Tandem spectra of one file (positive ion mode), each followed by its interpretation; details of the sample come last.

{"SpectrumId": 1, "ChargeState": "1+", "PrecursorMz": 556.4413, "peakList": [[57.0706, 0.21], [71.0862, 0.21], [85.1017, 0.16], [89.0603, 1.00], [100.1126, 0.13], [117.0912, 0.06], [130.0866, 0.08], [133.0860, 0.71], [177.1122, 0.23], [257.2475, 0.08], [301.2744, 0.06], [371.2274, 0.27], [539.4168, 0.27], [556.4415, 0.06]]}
Ion formula C28H62NO9+; adduct and structure open. Likely class: Organooxygen compounds. (p = 1.00). Retention 10.8 min.
Assigned peaks: 57.0706: C4H9+ | 71.0862: C5H11+ | 85.1017: C6H13+ | 89.0603: C4H9O2+ | 117.0912: C6H13O2+ | 133.0860: C6H13O3+ | 177.1122: C8H17O4+ | 257.2475: C16H33O2+ | 301.2744: C18H37O3+ | 371.2274: C16H35O9+ | 539.4168: C28H59O9+ | 556.4415: C28H62NO9+ precursor

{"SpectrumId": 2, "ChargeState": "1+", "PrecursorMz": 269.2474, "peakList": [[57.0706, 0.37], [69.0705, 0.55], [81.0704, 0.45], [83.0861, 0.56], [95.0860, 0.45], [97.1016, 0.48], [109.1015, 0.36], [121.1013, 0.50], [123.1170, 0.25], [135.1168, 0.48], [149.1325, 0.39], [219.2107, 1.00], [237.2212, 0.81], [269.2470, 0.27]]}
Ion formula C17H33O2+; adduct and structure open. Likely class: Fatty Acyls. (p = 1.00). Retention 10.9 min.
Structure candidates for C17H34O3 [M+H-H2O]+, most likely first: methyl 7-hydroxyhexadecanoate, CCCCCCCCCC(O)CCCCCC(=O)OC: 0.07 | methyl 10-hydroxyhexadecanoate, CCCCCCC(O)CCCCCCCCC(=O)OC: 0.07 | methyl 8-hydroxyhexadecanoate, CCCCCCCCC(O)CCCCCCC(=O)OC: 0.06 | methyl 6-hydroxyhexadecanoate, CCCCCCCCCCC(O)CCCCC(=O)OC: 0.05 | methyl 9-hydroxyhexadecanoate, CCCCCCCC(O)CCCCCCCC(=O)OC: 0.03 | something else: 0.72
Assigned peaks: 57.0706: C4H9+ | 69.0705: C5H9+ | 81.0704: C6H9+ | 83.0861: C6H11+ | 95.0860: C7H11+ | 97.1016: C7H13+ | 109.1015: C8H13+ | 121.1013: C9H13+ | 123.1170: C9H15+ | 135.1168: C10H15+ | 219.2107: C16H27+ | 237.2212: C16H29O+ | 269.2470: C17H33O2+ precursor

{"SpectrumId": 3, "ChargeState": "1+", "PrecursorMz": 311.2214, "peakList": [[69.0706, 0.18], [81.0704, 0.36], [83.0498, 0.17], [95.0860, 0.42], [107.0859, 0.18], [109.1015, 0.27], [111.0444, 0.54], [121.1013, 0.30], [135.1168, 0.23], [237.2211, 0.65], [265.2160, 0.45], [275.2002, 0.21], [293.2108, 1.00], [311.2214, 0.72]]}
Ion formula C18H31O4+; adduct and structure open. (p = 0.97). Retention 10.8 min.
Assigned peaks: 69.0706: C5H9+ | 81.0704: C6H9+ | 83.0498: C5H7O+ | 95.0860: C7H11+ | 107.0859: C8H11+ | 109.1015: C8H13+ | 111.0444: C6H7O2+ | 121.1013: C9H13+ | 135.1168: C10H15+ | 237.2211: C16H29O+ | 265.2160: C17H29O2+ | 275.2002: C18H27O2+ | 293.2108: C18H29O3+ | 311.2214: C18H31O4+ precursor

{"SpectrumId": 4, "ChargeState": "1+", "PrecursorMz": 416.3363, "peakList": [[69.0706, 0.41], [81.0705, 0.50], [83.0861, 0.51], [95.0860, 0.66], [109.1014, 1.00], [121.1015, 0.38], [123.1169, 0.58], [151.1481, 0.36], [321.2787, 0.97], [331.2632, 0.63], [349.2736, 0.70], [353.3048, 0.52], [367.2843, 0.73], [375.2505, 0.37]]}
Ion C23H46NO5+, likely [M+NH4]+ of C23H42O5; structure open. (p = 0.92). Retention 10.8 min.
Assigned peaks: 69.0706: C5H9+ | 81.0705: C6H9+ | 83.0861: C6H11+ | 95.0860: C7H11+ | 109.1014: C8H13+ | 121.1015: C9H13+ | 123.1169: C9H15+ | 151.1481: C11H19+ | 321.2787: C21H37O2+ | 331.2632: C22H35O2+ | 349.2736: C22H37O3+ | 353.3048: C22H41O3+ | 367.2843: C22H39O4+

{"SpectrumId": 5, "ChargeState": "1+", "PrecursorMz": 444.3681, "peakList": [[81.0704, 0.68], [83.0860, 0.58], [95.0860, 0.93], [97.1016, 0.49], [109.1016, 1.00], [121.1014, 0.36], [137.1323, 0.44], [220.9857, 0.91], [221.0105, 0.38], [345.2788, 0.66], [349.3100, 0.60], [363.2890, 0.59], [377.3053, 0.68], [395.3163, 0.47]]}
Ion formula C25H50NO5+; adduct and structure open. (p = 1.00). Retention 11.2 min.
Assigned peaks: 81.0704: C6H9+ | 83.0860: C6H11+ | 95.0860: C7H11+ | 97.1016: C7H13+ | 109.1016: C8H13+ | 121.1014: C9H13+ | 137.1323: C10H17+ | 345.2788: C23H37O2+ | 349.3100: C23H41O2+ | 363.2890: C23H39O3+ | 377.3053: C24H41O3+ | 395.3163: C24H43O4+

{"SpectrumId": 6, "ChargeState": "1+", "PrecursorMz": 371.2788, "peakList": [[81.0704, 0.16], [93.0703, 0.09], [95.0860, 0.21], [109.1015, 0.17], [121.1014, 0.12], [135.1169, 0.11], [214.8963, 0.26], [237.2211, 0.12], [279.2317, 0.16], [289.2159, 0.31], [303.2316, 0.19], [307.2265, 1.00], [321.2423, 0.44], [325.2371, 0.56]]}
Ion C21H39O5+, likely [M+H]+ of C21H38O5; structure open. (p = 0.76). Retention 10.9 min.
Assigned peaks: 81.0704: C6H9+ | 93.0703: C7H9+ | 95.0860: C7H11+ | 109.1015: C8H13+ | 121.1014: C9H13+ | 135.1169: C10H15+ | 237.2211: C16H29O+ | 279.2317: C18H31O2+ | 289.2159: C19H29O2+ | 303.2316: C20H31O2+ | 307.2265: C19H31O3+ | 321.2423: C20H33O3+ | 325.2371: C19H33O4+

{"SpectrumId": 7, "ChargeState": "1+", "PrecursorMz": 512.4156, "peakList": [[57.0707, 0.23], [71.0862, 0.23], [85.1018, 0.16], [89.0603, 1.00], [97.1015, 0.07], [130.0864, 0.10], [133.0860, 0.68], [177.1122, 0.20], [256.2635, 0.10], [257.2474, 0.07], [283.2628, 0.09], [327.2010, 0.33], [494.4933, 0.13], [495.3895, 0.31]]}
Ion formula C26H58NO8+; adduct and structure open. (p = 0.99). Retention 10.9 min.
Assigned peaks: 57.0707: C4H9+ | 71.0862: C5H11+ | 85.1018: C6H13+ | 89.0603: C4H9O2+ | 97.1015: C7H13+ | 133.0860: C6H13O3+ | 177.1122: C8H17O4+ | 256.2635: C16H34NO+ | 257.2474: C16H33O2+ | 327.2010: C14H31O8+ | 495.3895: C26H55O8+

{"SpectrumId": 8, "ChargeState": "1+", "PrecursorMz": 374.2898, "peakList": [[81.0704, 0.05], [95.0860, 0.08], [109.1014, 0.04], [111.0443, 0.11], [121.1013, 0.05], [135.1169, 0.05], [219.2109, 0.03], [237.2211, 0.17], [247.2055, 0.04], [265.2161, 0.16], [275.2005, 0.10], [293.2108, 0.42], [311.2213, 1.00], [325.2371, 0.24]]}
Ion C20H40NO5+, likely [M+NH4]+ of C20H36O5; structure open. (p = 0.99). Retention 10.8 min.
Assigned peaks: 81.0704: C6H9+ | 95.0860: C7H11+ | 109.1014: C8H13+ | 111.0443: C6H7O2+ | 121.1013: C9H13+ | 135.1169: C10H15+ | 237.2211: C16H29O+ | 265.2161: C17H29O2+ | 275.2005: C18H27O2+ | 293.2108: C18H29O3+ | 311.2213: C18H31O4+ | 325.2371: C19H33O4+

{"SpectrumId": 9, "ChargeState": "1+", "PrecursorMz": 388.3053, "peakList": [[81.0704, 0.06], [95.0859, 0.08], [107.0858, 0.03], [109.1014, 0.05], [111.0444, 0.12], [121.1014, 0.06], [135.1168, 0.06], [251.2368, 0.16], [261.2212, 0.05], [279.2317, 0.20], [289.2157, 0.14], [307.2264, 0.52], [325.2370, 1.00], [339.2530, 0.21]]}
Ion C21H42NO5+, likely [M+NH4]+ of C21H38O5; structure open. (p = 0.99). Retention 11.0 min.
Assigned peaks: 81.0704: C6H9+ | 95.0859: C7H11+ | 109.1014: C8H13+ | 111.0444: C6H7O2+ | 121.1014: C9H13+ | 135.1168: C10H15+ | 251.2368: C17H31O+ | 261.2212: C18H29O+ | 279.2317: C18H31O2+ | 307.2264: C19H31O3+ | 325.2370: C19H33O4+ | 339.2530: C20H35O4+

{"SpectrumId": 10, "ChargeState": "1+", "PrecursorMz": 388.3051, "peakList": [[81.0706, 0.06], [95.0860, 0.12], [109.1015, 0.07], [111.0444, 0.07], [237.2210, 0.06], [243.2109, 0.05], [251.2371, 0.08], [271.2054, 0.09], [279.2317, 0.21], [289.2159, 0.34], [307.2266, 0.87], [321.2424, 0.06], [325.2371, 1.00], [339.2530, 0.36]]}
Ion formula C21H42NO5+; adduct and structure open. (p = 1.00). Retention 10.9 min.
Assigned peaks: 81.0706: C6H9+ | 95.0860: C7H11+ | 109.1015: C8H13+ | 111.0444: C6H7O2+ | 237.2210: C16H29O+ | 243.2109: C18H27+ | 251.2371: C17H31O+ | 271.2054: C19H27O+ | 279.2317: C18H31O2+ | 289.2159: C19H29O2+ | 307.2266: C19H31O3+ | 321.2424: C20H33O3+ | 325.2371: C19H33O4+ | 339.2530: C20H35O4+

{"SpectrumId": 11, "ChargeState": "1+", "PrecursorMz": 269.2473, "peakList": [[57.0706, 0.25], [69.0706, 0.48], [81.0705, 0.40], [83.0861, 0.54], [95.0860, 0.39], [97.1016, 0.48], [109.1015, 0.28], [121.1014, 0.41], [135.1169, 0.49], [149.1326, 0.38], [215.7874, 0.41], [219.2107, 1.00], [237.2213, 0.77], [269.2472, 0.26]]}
Ion formula C17H33O2+; adduct and structure open. Likely class: Fatty Acyls. (p = 1.00). Retention 11.0 min.
Structure candidates for C17H34O3 [M+H-H2O]+, most likely first: methyl 7-hydroxyhexadecanoate, CCCCCCCCCC(O)CCCCCC(=O)OC: 0.07 | methyl 10-hydroxyhexadecanoate, CCCCCCC(O)CCCCCCCCC(=O)OC: 0.07 | methyl 8-hydroxyhexadecanoate, CCCCCCCCC(O)CCCCCCC(=O)OC: 0.06 | methyl 6-hydroxyhexadecanoate, CCCCCCCCCCC(O)CCCCC(=O)OC: 0.05 | methyl 9-hydroxyhexadecanoate, CCCCCCCC(O)CCCCCCCC(=O)OC: 0.03 | something else: 0.72
Assigned peaks: 57.0706: C4H9+ | 69.0706: C5H9+ | 81.0705: C6H9+ | 83.0861: C6H11+ | 95.0860: C7H11+ | 97.1016: C7H13+ | 109.1015: C8H13+ | 121.1014: C9H13+ | 135.1169: C10H15+ | 219.2107: C16H27+ | 237.2213: C16H29O+ | 269.2472: C17H33O2+ precursor

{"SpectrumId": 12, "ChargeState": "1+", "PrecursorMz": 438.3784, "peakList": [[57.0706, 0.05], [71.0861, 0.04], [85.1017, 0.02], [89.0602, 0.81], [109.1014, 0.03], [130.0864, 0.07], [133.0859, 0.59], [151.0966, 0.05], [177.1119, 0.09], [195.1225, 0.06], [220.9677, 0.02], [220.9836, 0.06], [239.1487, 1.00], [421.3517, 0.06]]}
Ion C23H52NO6+, likely [M+NH4]+ of C23H48O6; structure open. (p = 0.95). Retention 11.2 min.
Structure candidates for C23H48O6 [M+NH4]+, most likely first: 2-[2-[2-[2-(2-tridecoxyethoxy)ethoxy]ethoxy]ethoxy]ethanol, CCCCCCCCCCCCCOCCOCCOCCOCCOCCO: 0.22 | CCCCCCCCCCCC(C)OCCOCCOCCOCCOCCO (in silico): 0.05 | something else: 0.73
Assigned peaks: 57.0706: C4H9+ | 151.0966: C6H15O4+ | 195.1225: C8H19O5+ | 239.1487: C10H23O6+

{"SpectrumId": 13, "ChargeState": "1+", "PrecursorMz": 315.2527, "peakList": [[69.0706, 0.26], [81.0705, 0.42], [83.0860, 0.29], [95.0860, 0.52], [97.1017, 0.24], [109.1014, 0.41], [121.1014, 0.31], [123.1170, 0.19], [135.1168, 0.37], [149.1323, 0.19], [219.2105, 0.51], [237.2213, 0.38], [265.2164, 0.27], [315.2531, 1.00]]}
Ion C18H35O4+, likely [M+H]+ of C18H34O4; structure open. (p = 0.96). Retention 11.1 min.
Assigned peaks: 69.0706: C5H9+ | 81.0705: C6H9+ | 83.0860: C6H11+ | 95.0860: C7H11+ | 97.1017: C7H13+ | 109.1014: C8H13+ | 121.1014: C9H13+ | 123.1170: C9H15+ | 135.1168: C10H15+ | 149.1323: C11H17+ | 219.2105: C16H27+ | 237.2213: C16H29O+ | 265.2164: C17H29O2+ | 315.2531: C18H35O4+ precursor

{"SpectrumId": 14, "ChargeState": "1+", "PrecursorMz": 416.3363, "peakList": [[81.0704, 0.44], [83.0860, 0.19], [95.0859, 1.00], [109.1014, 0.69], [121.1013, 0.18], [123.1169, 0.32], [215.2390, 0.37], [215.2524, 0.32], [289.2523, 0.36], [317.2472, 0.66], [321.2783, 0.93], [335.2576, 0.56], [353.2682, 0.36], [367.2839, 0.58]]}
Ion C23H46NO5+, likely [M+NH4]+ of C23H42O5; structure open. (p = 0.98). Retention 11.1 min.
Assigned peaks: 81.0704: C6H9+ | 83.0860: C6H11+ | 95.0859: C7H11+ | 109.1014: C8H13+ | 121.1013: C9H13+ | 123.1169: C9H15+ | 289.2523: C20H33O+ | 317.2472: C21H33O2+ | 353.2682: C21H37O4+ | 367.2839: C22H39O4+

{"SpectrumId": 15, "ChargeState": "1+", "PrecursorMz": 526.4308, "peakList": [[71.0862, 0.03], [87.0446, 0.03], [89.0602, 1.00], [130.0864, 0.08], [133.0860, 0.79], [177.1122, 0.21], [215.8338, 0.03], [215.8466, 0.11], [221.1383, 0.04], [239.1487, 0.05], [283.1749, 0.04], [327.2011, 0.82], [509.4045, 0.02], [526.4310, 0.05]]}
Ion C27H60NO8+, likely [M+NH4]+ of C27H56O8; structure open. (p = 0.98). Retention 11.0 min.
Structure candidates for C27H56O8 [M+NH4]+, most likely first: CCCCCCCCCCCCCOCCOCCOCCOCCOCCOCCOCCO: 0.19 | CCCCCCCCCCCC(C)OCCOCCOCCOCCOCCOCCOCCO (in silico): 0.10 | something else: 0.71
Assigned peaks: 239.1487: C10H23O6+ | 283.1749: C12H27O7+ | 327.2011: C14H31O8+ | 526.4310: C27H60NO8+ precursor

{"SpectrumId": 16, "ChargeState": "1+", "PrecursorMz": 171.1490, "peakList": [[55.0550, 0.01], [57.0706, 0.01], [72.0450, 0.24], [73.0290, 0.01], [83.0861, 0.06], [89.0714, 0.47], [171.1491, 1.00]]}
Ion C9H19N2O+, likely [M+H]+ of C9H18N2O; structure open. (p = 0.90). Retention 11.2 min.
Structure candidates for C9H18N2O [M+H]+, most likely first: 3-Cyclohexyl-1,1-dimethylurea, CN(C)C(=O)NC1CCCCC1: 0.28 | something else: 0.72
Assigned peaks: 72.0450: C3H6NO+ | 83.0861: C6H11+ | 89.0714: C3H9N2O+ | 171.1491: C9H19N2O+ precursor

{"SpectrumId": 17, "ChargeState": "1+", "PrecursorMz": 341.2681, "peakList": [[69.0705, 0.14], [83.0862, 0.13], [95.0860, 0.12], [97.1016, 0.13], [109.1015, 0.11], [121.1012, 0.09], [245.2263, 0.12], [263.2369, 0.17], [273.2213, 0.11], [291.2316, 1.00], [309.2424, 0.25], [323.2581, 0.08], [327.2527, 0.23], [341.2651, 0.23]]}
Ion C20H37O4+, likely [M+H]+ of C20H36O4; structure open. (p = 0.84). Retention 10.7 min.
Assigned peaks: 69.0705: C5H9+ | 83.0862: C6H11+ | 95.0860: C7H11+ | 97.1016: C7H13+ | 109.1015: C8H13+ | 121.1012: C9H13+ | 245.2263: C18H29+ | 263.2369: C18H31O+ | 273.2213: C19H29O+ | 291.2316: C19H31O2+ | 309.2424: C19H33O3+ | 323.2581: C20H35O3+ | 327.2527: C19H35O4+

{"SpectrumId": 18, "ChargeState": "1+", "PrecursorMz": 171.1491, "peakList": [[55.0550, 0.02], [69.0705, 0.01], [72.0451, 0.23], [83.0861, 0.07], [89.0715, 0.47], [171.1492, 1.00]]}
Ion C9H19N2O+, likely [M+H]+ of C9H18N2O; structure open. (p = 0.90). Retention 10.9 min.
Structure candidates for C9H18N2O [M+H]+, most likely first: 3-Cyclohexyl-1,1-dimethylurea, CN(C)C(=O)NC1CCCCC1: 0.28 | something else: 0.72
Assigned peaks: 55.0550: C4H7+ | 72.0451: C3H6NO+ | 83.0861: C6H11+ | 89.0715: C3H9N2O+ | 171.1492: C9H19N2O+ precursor

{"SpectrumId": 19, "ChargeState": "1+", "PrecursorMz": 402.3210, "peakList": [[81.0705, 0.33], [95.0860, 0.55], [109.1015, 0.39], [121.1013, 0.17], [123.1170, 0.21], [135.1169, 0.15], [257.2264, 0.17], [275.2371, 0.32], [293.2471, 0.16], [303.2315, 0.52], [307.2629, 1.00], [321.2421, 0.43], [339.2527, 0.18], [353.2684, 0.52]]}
Ion C22H44NO5+, likely [M+NH4]+ of C22H40O5; structure open. (p = 0.96). Retention 10.9 min.
Assigned peaks: 81.0705: C6H9+ | 95.0860: C7H11+ | 109.1015: C8H13+ | 121.1013: C9H13+ | 123.1170: C9H15+ | 135.1169: C10H15+ | 257.2264: C19H29+ | 275.2371: C19H31O+ | 303.2315: C20H31O2+ | 307.2629: C20H35O2+ | 321.2421: C20H33O3+ | 339.2527: C20H35O4+ | 353.2684: C21H37O4+

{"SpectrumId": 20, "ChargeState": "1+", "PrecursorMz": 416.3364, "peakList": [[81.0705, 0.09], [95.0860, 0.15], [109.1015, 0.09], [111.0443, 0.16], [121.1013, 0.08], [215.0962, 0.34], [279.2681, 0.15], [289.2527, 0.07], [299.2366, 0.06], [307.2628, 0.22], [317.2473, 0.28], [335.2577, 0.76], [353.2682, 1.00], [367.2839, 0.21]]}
Ion C23H46NO5+, likely [M+NH4]+ of C23H42O5; structure open. (p = 0.98). Retention 11.4 min.
Assigned peaks: 81.0705: C6H9+ | 95.0860: C7H11+ | 109.1015: C8H13+ | 111.0443: C6H7O2+ | 121.1013: C9H13+ | 279.2681: C19H35O+ | 289.2527: C20H33O+ | 299.2366: C21H31O+ | 307.2628: C20H35O2+ | 317.2473: C21H33O2+ | 335.2577: C21H35O3+ | 353.2682: C21H37O4+ | 367.2839: C22H39O4+

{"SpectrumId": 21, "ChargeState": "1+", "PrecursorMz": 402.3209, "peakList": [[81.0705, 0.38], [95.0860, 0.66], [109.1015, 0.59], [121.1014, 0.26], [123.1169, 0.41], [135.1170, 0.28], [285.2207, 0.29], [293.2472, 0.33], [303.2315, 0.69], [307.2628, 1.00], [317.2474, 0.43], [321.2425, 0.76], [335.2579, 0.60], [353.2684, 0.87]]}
Ion C22H44NO5+, likely [M+NH4]+ of C22H40O5; structure open. (p = 0.94). Retention 10.7 min.
Assigned peaks: 81.0705: C6H9+ | 95.0860: C7H11+ | 109.1015: C8H13+ | 121.1014: C9H13+ | 123.1169: C9H15+ | 135.1170: C10H15+ | 293.2472: C19H33O2+ | 303.2315: C20H31O2+ | 307.2628: C20H35O2+ | 317.2474: C21H33O2+ | 321.2425: C20H33O3+ | 335.2579: C21H35O3+ | 353.2684: C21H37O4+

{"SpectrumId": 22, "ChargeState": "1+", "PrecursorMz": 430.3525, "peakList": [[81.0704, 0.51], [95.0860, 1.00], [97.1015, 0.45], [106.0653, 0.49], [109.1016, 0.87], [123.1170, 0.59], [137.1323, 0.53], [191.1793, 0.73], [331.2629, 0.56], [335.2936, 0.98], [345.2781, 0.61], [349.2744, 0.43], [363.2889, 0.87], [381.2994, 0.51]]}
Ion formula C24H48NO5+; adduct and structure open. (p = 1.00). Retention 11.0 min.
Assigned peaks: 81.0704: C6H9+ | 95.0860: C7H11+ | 97.1015: C7H13+ | 109.1016: C8H13+ | 123.1170: C9H15+ | 137.1323: C10H17+ | 191.1793: C14H23+ | 331.2629: C22H35O2+ | 349.2744: C22H37O3+ | 363.2889: C23H39O3+ | 381.2994: C23H41O4+

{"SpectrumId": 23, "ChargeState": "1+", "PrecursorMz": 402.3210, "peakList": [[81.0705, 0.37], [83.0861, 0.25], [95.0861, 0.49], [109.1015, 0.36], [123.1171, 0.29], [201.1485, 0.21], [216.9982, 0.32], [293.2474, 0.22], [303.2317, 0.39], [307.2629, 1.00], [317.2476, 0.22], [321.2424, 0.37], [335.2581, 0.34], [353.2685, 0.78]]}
Ion C22H44NO5+, likely [M+NH4]+ of C22H40O5; structure open. (p = 0.99). Retention 10.8 min.
Assigned peaks: 81.0705: C6H9+ | 83.0861: C6H11+ | 95.0861: C7H11+ | 109.1015: C8H13+ | 123.1171: C9H15+ | 201.1485: C11H21O3+ | 293.2474: C19H33O2+ | 303.2317: C20H31O2+ | 307.2629: C20H35O2+ | 317.2476: C21H33O2+ | 321.2424: C20H33O3+ | 335.2581: C21H35O3+ | 353.2685: C21H37O4+

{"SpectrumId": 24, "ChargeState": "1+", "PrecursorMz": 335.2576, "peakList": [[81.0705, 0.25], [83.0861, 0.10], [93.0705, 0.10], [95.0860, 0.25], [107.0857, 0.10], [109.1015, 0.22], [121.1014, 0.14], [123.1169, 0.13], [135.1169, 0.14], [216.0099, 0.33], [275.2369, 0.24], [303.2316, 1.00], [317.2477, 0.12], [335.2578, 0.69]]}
Ion formula C21H35O3+; adduct and structure open. (p = 1.00). Retention 11.1 min.
Assigned peaks: 81.0705: C6H9+ | 83.0861: C6H11+ | 93.0705: C7H9+ | 95.0860: C7H11+ | 107.0857: C8H11+ | 109.1015: C8H13+ | 121.1014: C9H13+ | 123.1169: C9H15+ | 135.1169: C10H15+ | 275.2369: C19H31O+ | 303.2316: C20H31O2+ | 317.2477: C21H33O2+ | 335.2578: C21H35O3+ precursor

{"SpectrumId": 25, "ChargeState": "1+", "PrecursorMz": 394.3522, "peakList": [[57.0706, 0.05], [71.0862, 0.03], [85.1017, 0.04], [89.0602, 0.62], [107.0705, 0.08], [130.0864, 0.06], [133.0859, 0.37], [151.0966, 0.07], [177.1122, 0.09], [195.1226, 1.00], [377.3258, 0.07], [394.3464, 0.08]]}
Ion C21H48NO5+, likely [M+NH4]+ of C21H44O5; structure open. (p = 0.98). Retention 11.2 min.
Structure candidates for C21H44O5 [M+NH4]+, most likely first: 2-[2-[2-(2-tridecoxyethoxy)ethoxy]ethoxy]ethanol, CCCCCCCCCCCCCOCCOCCOCCOCCO: 0.13 | 2-[2-[2-(2-tridecan-7-yloxyethoxy)ethoxy]ethoxy]ethanol, CCCCCCC(CCCCCC)OCCOCCOCCOCCO: 0.06 | CCCCCCCCCCCC(C)OCCOCCOCCOCCO (in silico): 0.04 | something else: 0.77
Assigned peaks: 57.0706: C4H9+ | 107.0705: C4H11O3+ | 151.0966: C6H15O4+ | 195.1226: C8H19O5+ | 377.3258: C21H45O5+

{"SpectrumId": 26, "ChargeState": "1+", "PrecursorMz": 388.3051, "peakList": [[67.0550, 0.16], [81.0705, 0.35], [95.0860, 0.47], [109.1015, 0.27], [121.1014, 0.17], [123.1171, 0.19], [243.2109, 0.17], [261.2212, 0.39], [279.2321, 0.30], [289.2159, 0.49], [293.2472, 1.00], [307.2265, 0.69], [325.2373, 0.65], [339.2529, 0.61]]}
Ion formula C21H42NO5+; adduct and structure open. (p = 1.00). Retention 10.8 min.
Assigned peaks: 67.0550: C5H7+ | 81.0705: C6H9+ | 95.0860: C7H11+ | 109.1015: C8H13+ | 121.1014: C9H13+ | 123.1171: C9H15+ | 243.2109: C18H27+ | 261.2212: C18H29O+ | 279.2321: C18H31O2+ | 289.2159: C19H29O2+ | 293.2472: C19H33O2+ | 307.2265: C19H31O3+ | 325.2373: C19H33O4+ | 339.2529: C20H35O4+

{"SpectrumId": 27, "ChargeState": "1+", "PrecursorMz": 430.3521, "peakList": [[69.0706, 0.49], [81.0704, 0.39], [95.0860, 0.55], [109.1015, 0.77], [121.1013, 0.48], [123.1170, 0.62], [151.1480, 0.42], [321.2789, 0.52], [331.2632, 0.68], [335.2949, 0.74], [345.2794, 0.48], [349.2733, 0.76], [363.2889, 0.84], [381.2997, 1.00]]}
Ion C24H48NO5+, likely [M+NH4]+ of C24H44O5; structure open. (p = 0.94). Retention 11.1 min.
Assigned peaks: 69.0706: C5H9+ | 81.0704: C6H9+ | 95.0860: C7H11+ | 109.1015: C8H13+ | 121.1013: C9H13+ | 123.1170: C9H15+ | 151.1480: C11H19+ | 321.2789: C21H37O2+ | 331.2632: C22H35O2+ | 335.2949: C22H39O2+ | 345.2794: C23H37O2+ | 349.2733: C22H37O3+ | 363.2889: C23H39O3+ | 381.2997: C23H41O4+

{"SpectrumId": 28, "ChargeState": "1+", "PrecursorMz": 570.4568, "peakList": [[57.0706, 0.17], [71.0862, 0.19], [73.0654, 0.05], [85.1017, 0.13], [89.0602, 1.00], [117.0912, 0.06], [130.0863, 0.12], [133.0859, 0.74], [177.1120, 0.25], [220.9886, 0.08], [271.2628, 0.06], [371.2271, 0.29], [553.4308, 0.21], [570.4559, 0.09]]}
Ion formula C29H64NO9+; adduct and structure open. Likely class: Organooxygen compounds. (p = 1.00). Retention 11.2 min.
Assigned peaks: 57.0706: C4H9+ | 71.0862: C5H11+ | 73.0654: C4H9O+ | 85.1017: C6H13+ | 89.0602: C4H9O2+ | 117.0912: C6H13O2+ | 133.0859: C6H13O3+ | 177.1120: C8H17O4+ | 371.2271: C16H35O9+ | 553.4308: C29H61O9+ | 570.4559: C29H64NO9+ precursor

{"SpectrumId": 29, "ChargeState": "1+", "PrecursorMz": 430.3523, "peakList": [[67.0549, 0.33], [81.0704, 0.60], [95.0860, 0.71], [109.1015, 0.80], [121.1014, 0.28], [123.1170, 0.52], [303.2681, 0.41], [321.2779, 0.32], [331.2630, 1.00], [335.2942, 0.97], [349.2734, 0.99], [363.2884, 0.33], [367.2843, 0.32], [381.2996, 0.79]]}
Ion formula C24H48NO5+; adduct and structure open. (p = 1.00). Retention 11.3 min.
Assigned peaks: 67.0549: C5H7+ | 81.0704: C6H9+ | 95.0860: C7H11+ | 109.1015: C8H13+ | 121.1014: C9H13+ | 123.1170: C9H15+ | 303.2681: C21H35O+ | 331.2630: C22H35O2+ | 335.2942: C22H39O2+ | 349.2734: C22H37O3+ | 367.2843: C22H39O4+ | 381.2996: C23H41O4+

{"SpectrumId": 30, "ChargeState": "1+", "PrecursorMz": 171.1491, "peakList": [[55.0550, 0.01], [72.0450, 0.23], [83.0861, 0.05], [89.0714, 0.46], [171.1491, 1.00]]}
Ion C9H19N2O+, likely [M+H]+ of C9H18N2O; structure open. (p = 0.91). Retention 11.3 min.
Structure candidates for C9H18N2O [M+H]+, most likely first: 3-Cyclohexyl-1,1-dimethylurea, CN(C)C(=O)NC1CCCCC1: 0.28 | something else: 0.72
Assigned peaks: 72.0450: C3H6NO+ | 83.0861: C6H11+ | 89.0714: C3H9N2O+ | 171.1491: C9H19N2O+ precursor

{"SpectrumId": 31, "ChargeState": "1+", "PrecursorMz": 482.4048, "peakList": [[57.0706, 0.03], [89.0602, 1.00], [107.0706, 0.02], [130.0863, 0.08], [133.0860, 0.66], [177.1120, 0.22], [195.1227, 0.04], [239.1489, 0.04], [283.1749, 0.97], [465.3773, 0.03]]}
Ion C25H56NO7+, likely [M+NH4]+ of C25H52O7; structure open. (p = 0.92). Retention 11.0 min.
Structure candidates for C25H52O7 [M+NH4]+, most likely first: CCCCCCCCCCCCCOCCOCCOCCOCCOCCOCCO: 0.28 | CCCCCCCCCCCC(C)OCCOCCOCCOCCOCCOCCO (in silico): 0.06 | something else: 0.66
Assigned peaks: 195.1227: C8H19O5+ | 283.1749: C12H27O7+

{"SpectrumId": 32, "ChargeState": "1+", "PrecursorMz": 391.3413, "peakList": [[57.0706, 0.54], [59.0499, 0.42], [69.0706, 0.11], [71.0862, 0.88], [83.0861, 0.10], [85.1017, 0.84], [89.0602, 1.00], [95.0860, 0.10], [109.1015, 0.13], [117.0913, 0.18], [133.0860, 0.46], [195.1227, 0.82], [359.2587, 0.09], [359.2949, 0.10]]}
Ion C22H47O5+, likely [M+H]+ of C22H46O5; structure open. (p = 0.94). Retention 11.4 min.
Structure candidates for C22H46O5 [M+H]+, most likely first: 2-[2-[2-(2-tetradecoxyethoxy)ethoxy]ethoxy]ethanol, CCCCCCCCCCCCCCOCCOCCOCCOCCO: 0.60 | something else: 0.40
Assigned peaks: 57.0706: C4H9+ | 59.0499: C3H7O+ | 69.0706: C5H9+ | 71.0862: C5H11+ | 83.0861: C6H11+ | 85.1017: C6H13+ | 95.0860: C7H11+ | 109.1015: C8H13+ | 117.0913: C6H13O2+ | 195.1227: C8H19O5+

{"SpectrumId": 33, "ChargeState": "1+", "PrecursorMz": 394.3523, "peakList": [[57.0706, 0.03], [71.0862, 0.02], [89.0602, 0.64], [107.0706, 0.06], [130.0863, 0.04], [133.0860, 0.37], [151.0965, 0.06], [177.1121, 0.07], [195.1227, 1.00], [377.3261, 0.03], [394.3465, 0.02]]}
Ion C21H48NO5+, likely [M+NH4]+ of C21H44O5; structure open. Likely class: Organooxygen compounds. (p = 0.98). Retention 11.1 min.
Structure candidates for C21H44O5 [M+NH4]+, most likely first: 2-[2-[2-(2-tridecoxyethoxy)ethoxy]ethoxy]ethanol, CCCCCCCCCCCCCOCCOCCOCCOCCO: 0.13 | 2-[2-[2-(2-tridecan-7-yloxyethoxy)ethoxy]ethoxy]ethanol, CCCCCCC(CCCCCC)OCCOCCOCCOCCO: 0.06 | CCCCCCCCCCCC(C)OCCOCCOCCOCCO (in silico): 0.04 | something else: 0.77
Assigned peaks: 107.0706: C4H11O3+ | 151.0965: C6H15O4+ | 195.1227: C8H19O5+

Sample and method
Source given for the study: environmental samples
Method: laboratory 8
Material: algae extract 5% in marine DOM
Extract: PPL solid-phase extraction
Study: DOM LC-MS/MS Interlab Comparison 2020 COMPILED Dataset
